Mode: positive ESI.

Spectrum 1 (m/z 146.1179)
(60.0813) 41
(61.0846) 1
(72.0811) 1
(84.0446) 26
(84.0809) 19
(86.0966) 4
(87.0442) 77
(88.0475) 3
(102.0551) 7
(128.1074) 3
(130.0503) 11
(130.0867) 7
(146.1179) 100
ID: Ion formula C7H16NO2+; adduct and structure open. tR 0.3 min.

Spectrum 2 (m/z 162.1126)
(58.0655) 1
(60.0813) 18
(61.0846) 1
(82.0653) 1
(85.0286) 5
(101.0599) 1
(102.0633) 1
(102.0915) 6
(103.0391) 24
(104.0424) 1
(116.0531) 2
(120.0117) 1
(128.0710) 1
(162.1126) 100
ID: Ion formula C7H16NO3+; adduct and structure open. tR 0.3 min.

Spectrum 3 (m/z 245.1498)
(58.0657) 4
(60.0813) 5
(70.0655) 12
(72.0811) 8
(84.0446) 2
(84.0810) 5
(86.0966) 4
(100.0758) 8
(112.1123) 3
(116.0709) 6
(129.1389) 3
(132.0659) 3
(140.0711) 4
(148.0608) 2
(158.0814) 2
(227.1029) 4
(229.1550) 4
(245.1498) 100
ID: Ion formula C11H21N2O4+; adduct and structure open. Class: Carboxylic acids and derivatives. tR 0.3 min.

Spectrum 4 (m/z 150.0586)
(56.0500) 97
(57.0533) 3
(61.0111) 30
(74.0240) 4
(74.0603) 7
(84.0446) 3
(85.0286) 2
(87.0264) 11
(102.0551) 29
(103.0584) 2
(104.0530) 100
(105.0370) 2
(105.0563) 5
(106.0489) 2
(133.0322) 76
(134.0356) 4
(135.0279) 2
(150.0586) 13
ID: Losses: CH2O2 (formic acid (or H2O + CO)) to 104.0530. Putatively Methionine (C5H11NO2S, [M+H]+): CSCCC(N)C(=O)O. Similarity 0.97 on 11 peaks. tR 0.3 min.

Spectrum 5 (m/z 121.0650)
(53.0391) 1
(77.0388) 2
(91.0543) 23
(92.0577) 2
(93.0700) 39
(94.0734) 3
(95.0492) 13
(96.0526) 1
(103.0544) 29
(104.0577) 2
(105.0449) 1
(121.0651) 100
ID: Ion formula C8H9O+; adduct and structure open. tR 0.3 min.

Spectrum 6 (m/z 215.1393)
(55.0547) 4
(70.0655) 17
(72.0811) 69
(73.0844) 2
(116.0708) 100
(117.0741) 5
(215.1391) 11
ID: Characteristic ions: 72.0811 valine immonium, 70.0655 pyrrolinium (proline/pyrrolidine immonium). Putatively Valylproline (C10H18N2O3, [M+H]+): CC(C)C(N)C(=O)N1CCCC1C(=O)O. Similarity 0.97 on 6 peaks. tR 0.4 min.

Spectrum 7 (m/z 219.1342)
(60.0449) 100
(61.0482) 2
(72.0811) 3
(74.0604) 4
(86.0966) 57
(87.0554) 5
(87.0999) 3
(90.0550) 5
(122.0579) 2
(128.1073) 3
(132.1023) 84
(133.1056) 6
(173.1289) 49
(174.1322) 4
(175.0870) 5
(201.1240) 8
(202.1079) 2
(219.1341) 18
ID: Fragment formulas: 173.1289 C8H17N2O2+, 132.1023 C6H14NO2+, 86.0966 C5H12N+, 60.0449 C2H6NO+. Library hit: Serylleucine; C9H18N2O4; [M+H]+; CC(C)CC(NC(=O)C(N)CO)C(=O)O. Stereochemistry is not determined. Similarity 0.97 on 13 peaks. tR 0.5 min.

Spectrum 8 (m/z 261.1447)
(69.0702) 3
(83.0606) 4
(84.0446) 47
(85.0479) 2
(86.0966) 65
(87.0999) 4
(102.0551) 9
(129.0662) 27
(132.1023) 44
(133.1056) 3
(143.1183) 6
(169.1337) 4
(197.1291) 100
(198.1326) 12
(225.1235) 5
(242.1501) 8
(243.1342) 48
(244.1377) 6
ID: Ion formula C11H21N2O5+; adduct and structure open. Class: Carboxylic acids and derivatives. tR 0.6 min.

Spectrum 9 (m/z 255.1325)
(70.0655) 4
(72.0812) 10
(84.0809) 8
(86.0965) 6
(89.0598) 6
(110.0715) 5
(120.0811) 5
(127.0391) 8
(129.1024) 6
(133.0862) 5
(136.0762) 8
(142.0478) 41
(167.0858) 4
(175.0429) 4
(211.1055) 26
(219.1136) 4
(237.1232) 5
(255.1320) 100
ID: Ion C10H20N2NaO4+, likely [M+Na]+ of C10H20N2O4; structure open. Class: Carboxylic acids and derivatives. tR 0.6 min.

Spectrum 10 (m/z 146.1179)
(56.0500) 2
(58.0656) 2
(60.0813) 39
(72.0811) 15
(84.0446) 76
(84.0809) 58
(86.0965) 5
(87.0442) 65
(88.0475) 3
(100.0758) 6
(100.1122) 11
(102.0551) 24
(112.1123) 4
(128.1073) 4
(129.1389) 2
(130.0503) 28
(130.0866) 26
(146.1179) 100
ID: Ion formula C7H16NO2+; adduct and structure open. tR 0.6 min.

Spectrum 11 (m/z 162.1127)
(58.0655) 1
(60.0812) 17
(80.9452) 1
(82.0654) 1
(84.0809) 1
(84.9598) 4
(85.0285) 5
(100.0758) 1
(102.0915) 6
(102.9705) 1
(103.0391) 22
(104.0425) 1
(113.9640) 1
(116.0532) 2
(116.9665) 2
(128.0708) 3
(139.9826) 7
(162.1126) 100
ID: Peaks explained: 103.0391 C4H7O3+, 102.0915 C5H12NO+, 85.0285 C4H5O2+, 60.0812 C3H10N+. Ion formula C7H16NO3+; adduct and structure open. tR 0.6 min.

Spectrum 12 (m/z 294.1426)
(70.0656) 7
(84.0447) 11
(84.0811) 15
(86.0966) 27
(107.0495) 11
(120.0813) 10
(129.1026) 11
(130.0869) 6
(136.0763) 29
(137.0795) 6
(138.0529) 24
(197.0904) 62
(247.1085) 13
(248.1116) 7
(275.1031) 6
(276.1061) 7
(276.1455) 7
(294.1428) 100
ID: Ion C12H21N3NaO4+, likely [M+Na]+ of C12H21N3O4; structure open. This ion alone may not settle the call. tR 0.7 min.

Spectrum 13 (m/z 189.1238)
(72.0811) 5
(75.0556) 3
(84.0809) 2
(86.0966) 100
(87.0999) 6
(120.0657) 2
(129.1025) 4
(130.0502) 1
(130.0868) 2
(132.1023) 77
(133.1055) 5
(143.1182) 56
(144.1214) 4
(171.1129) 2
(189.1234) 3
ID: Ion formula C8H17N2O3+; adduct and structure open. May be an in-source fragment. tR 0.7 min.

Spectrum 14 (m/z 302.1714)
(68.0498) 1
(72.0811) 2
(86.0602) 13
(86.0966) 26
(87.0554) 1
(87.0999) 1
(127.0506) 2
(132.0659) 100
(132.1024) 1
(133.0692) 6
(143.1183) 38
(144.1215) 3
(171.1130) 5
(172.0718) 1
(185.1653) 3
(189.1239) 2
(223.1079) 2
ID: Ion C13H24N3O5+, likely [M+H]+ of C13H23N3O5; structure open. tR 0.7 min.
Possible structures for C13H23N3O5 [M+H]+ (probability): CC(C)CC(NC(=O)CN)C(=O)N1CC(O)CC1C(=O)O 0.27; CCC(C)C(NC(=O)CN)C(=O)N1CC(O)CC1C(=O)O (in silico) 0.06; other 0.67

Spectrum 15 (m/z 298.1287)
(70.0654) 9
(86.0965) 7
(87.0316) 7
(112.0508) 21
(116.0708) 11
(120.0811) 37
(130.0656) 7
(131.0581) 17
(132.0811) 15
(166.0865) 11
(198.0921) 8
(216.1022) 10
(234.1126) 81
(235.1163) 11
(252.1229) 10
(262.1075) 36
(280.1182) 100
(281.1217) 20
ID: Ion C14H20NO6+, likely [M+H]+ of C14H19NO6; structure open. Class: Carboxylic acids and derivatives. tR 0.7 min.
Possible structures for C14H19NO6 [M+H]+ (probability): O=C(O)C(Cc1ccccc1)NCC1(O)OCC(O)C1O 0.24; O=C(O)C(Cc1ccccc1)NCC(=O)C(O)C(O)CO 0.19; other 0.57

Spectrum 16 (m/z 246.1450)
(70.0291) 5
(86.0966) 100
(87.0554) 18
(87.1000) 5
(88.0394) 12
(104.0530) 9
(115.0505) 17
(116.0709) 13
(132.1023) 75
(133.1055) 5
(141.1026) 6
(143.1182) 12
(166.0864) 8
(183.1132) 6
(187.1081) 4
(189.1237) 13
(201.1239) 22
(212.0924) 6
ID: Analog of aspartylleucine (CC(C)CC(NC(=O)C(N)CC(=O)O)C(=O)O); mass difference -0.9840, +HN -O. So [M+H]+ of C10H19N3O4. Likely change: O replaced by NH (such as acid to amide). The formula is firmer than the structure. tR 0.7 min.

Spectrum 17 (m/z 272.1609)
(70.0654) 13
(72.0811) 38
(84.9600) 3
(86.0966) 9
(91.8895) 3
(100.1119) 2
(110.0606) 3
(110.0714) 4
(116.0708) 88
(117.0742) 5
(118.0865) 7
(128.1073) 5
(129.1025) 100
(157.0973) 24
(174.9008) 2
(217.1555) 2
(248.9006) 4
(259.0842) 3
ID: Ion C12H22N3O4+, likely [M+H]+ of C12H21N3O4; structure open. tR 0.7 min.
Possible structures for C12H21N3O4 [M+H]+ (probability): Val-Gly-Pro, CC(C)C(N)C(=O)NCC(=O)N1CCCC1C(=O)O 0.08; Gly-Val-Pro, CC(C)C(NC(=O)CN)C(=O)N1CCCC1C(=O)O 0.08; other 0.84

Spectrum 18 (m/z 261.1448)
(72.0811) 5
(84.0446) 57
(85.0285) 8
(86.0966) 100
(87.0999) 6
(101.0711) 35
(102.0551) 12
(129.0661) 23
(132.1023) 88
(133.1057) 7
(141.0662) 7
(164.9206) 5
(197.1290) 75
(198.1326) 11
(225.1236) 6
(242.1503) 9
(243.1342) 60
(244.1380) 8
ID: Ion C11H21N2O5+, likely [M+H]+ of C11H20N2O5; structure open. tR 0.7 min.
Possible structures for C11H20N2O5 [M+H]+ (probability): glutamylisoleucine, CCC(C)C(NC(=O)C(N)CCC(=O)O)C(=O)O 0.43; Glu-Leu, CC(C)CC(NC(=O)C(N)CCC(=O)O)C(=O)O 0.03; gamma-Glu-Ile, CCC(C)C(NC(=O)CCC(N)C(=O)O)C(=O)O 0.03; other 0.51

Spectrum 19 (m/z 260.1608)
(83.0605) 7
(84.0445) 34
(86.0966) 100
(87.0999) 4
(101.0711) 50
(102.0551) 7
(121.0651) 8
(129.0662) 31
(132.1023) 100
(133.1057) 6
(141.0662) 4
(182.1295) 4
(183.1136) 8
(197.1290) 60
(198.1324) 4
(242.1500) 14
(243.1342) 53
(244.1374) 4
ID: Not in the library, but it fragments like gamma-Glutamylleucine (CC(C)CC(N=C(O)CCC(N)C(=O)O)C(=O)O) offset by -0.9840 = +HN -O. Likely C11H21N3O4, observed as [M+H]+. Reads as O replaced by NH (such as acid to amide). The scaffold is a hypothesis. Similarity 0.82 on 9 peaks. tR 0.7 min.

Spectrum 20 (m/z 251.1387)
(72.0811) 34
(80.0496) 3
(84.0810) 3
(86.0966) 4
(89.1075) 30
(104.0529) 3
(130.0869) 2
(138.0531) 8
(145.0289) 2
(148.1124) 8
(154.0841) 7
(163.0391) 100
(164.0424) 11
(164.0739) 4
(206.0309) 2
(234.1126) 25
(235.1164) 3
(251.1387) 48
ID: Main product ions: 234.1126 C13H16NO3+, 163.0391 C9H7O3+, 89.1075 C4H13N2+, 72.0811 C4H10N+. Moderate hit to Caffeoyl putrescin, NCCCCNC(=O)C=Cc1ccc(O)c(O)c1; C13H18N2O3 as [M+H]+. The formula is firmer than the structure. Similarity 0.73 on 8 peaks. tR 0.7 min.

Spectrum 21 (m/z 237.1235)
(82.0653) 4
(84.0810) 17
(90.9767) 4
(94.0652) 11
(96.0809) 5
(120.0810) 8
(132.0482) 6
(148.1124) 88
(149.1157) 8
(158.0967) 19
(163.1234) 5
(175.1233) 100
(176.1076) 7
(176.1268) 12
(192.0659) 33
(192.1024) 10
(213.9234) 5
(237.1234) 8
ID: Fragment formulas: 192.0659 C10H10NO3+, 175.1233 C11H15N2+, 158.0967 C11H12N+, 148.1124 C10H14N+, 94.0652 C6H8N+, 84.0810 C5H10N+. Ion formula C12H17N2O3+; adduct and structure open. tR 0.8 min.
Possible structures for C12H18N2O4 [M+H-H2O]+ (probability): pyrraline, NC(CCCCn1c(C=O)ccc1CO)C(=O)O 0.15; other 0.85

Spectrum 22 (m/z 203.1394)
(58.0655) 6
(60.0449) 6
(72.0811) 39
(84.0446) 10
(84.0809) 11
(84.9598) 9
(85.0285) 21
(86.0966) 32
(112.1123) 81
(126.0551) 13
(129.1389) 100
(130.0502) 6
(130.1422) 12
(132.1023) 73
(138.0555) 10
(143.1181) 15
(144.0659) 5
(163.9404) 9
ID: Ion C9H19N2O3+, likely [M+H]+ of C9H18N2O3; structure open. tR 0.8 min.
Possible structures for C9H18N2O3 [M+H]+ (probability): Ala-Leu, CC(C)CC(NC(=O)C(C)N)C(=O)O 0.18; Ala-Ile, CCC(C)C(NC(=O)C(C)N)C(=O)O 0.18; other 0.64

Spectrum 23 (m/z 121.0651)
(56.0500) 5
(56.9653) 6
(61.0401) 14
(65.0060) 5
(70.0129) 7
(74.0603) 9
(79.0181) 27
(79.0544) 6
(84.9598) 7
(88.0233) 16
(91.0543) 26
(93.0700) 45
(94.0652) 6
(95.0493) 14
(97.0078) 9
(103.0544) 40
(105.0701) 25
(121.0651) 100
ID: Ion formula C8H9O+; adduct and structure open. tR 0.8 min.

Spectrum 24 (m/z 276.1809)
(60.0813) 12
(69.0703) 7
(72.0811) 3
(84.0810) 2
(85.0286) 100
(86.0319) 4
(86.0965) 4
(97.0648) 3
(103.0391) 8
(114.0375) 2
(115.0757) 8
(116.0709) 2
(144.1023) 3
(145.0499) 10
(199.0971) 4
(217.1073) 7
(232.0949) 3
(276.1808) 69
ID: [M+H]+ of CAR 6:0;O, C13H25NO5 (rule-based lipid annotation). Only the carbons, unsaturation and extra oxygens of the chain are known. tR 0.8 min.

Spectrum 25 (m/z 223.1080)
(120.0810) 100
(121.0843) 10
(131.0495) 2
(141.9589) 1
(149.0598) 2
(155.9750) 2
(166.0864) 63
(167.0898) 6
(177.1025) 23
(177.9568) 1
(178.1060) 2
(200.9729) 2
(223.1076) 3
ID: Peaks explained: 177.1025 C10H13N2O+, 166.0864 C9H12NO2+, 120.0810 C8H10N+. Level 2: Glycyl-L-phenylalanine | C11H14N2O3 | [M+H]+ | NCC(=O)NC(Cc1ccccc1)C(=O)O Regioisomers cannot be ruled out by MS2. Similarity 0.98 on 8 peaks. tR 0.9 min.

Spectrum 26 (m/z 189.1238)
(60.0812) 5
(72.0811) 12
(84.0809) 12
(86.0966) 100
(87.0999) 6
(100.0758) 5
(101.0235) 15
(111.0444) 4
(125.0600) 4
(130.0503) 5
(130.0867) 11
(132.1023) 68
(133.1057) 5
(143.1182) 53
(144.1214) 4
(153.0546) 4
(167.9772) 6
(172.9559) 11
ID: Ion formula C8H17N2O3+; adduct and structure open. tR 0.9 min.

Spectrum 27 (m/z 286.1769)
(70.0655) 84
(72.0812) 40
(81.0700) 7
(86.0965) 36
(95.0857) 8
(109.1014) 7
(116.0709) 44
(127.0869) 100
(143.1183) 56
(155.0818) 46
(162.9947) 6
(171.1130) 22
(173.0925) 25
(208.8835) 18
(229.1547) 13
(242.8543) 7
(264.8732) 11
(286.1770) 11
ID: Fragments: 155.0818 C7H11N2O2+, 143.1183 C7H15N2O+, 127.0869 C6H11N2O+, 116.0709 C5H10NO2+, 72.0812 C4H10N+, 70.0655 C4H8N+. Ion C13H24N3O4+, likely [M+H]+ of C13H23N3O4; structure open. tR 0.9 min.

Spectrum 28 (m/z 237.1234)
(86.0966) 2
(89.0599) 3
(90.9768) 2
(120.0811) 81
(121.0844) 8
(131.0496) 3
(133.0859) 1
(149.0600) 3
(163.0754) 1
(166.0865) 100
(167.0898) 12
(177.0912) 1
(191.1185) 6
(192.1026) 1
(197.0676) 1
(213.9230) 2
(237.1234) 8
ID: Ion formula C12H17N2O3+; adduct and structure open. tR 0.9 min.
Possible structures for C12H16N2O3 [M+H]+ (probability): Ala-phe, CC(N)C(=O)NC(Cc1ccccc1)C(=O)O 0.29; 2-(ethylcarbamoylamino)-3-phenylpropanoic acid, CCNC(=O)NC(Cc1ccccc1)C(=O)O 0.08; beta-Ala-Phe, NCCC(=O)NC(Cc1ccccc1)C(=O)O 0.03; other 0.60

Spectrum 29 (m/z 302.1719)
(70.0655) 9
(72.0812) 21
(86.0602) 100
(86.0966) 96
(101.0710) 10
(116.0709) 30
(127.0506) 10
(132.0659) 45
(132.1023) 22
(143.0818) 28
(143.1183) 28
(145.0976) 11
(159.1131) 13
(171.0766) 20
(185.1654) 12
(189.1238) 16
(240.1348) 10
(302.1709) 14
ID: Ion C13H24N3O5+, likely [M+H]+ of C13H23N3O5; structure open. tR 0.9 min.
Possible structures for C13H23N3O5 [M+H]+ (probability): CCC(C)C(NC(=O)CN)C(=O)N1CC(O)CC1C(=O)O (in silico) 0.15; CC(C)CC(NC(=O)CN)C(=O)N1CC(O)CC1C(=O)O 0.13; other 0.72

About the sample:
Sample origin: Homo sapiens
Acquired on: Q Exactive
Preparation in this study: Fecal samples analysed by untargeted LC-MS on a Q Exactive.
Clinical group: inflammatory bowel disease
Material: feces
Data set: IBD Stool Samples Metabolomics
Keywords: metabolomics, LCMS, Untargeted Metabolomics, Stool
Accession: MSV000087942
